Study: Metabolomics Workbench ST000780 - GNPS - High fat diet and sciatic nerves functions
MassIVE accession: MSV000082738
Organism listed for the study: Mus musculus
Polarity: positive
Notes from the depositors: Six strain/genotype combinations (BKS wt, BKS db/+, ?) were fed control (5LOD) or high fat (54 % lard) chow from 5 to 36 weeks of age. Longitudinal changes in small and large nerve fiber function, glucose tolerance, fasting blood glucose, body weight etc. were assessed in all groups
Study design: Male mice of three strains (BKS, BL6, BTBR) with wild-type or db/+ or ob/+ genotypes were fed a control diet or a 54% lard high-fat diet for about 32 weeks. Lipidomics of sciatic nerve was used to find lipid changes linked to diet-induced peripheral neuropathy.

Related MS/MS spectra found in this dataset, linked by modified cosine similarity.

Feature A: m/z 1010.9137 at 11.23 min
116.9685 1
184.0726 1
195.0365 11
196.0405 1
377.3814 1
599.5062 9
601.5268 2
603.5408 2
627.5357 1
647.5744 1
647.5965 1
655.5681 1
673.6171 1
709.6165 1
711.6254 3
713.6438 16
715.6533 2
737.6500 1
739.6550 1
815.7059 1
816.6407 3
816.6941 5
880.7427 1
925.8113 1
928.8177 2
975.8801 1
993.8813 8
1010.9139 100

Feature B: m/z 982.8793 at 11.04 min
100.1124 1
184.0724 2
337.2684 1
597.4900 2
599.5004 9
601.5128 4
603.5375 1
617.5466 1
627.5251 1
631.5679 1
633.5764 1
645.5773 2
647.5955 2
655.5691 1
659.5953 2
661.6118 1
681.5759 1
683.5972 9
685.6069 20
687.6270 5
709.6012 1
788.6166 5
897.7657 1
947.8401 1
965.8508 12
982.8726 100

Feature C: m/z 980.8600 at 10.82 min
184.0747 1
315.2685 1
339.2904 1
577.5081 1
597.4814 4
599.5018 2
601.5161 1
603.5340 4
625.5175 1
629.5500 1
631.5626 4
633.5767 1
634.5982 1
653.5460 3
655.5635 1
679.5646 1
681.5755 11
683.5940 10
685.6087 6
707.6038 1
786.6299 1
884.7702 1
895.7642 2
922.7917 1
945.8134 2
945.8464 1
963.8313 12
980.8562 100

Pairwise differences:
C to B: +2.0193, +H2
B to A: +28.0344, +C2H4

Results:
B: Fragment formulas: 965.8508 C63H113O6+, 687.6270 C45H83O4+, 683.5972 C45H79O4+, 599.5004 C39H67O4+. Lipid: TG 60:5 (C63H112O6, [M+NH4]+).
C: The ion is best explained as C63H114NO6+.
A: Lipid: TG 62:5 (C65H116O6, [M+NH4]+).
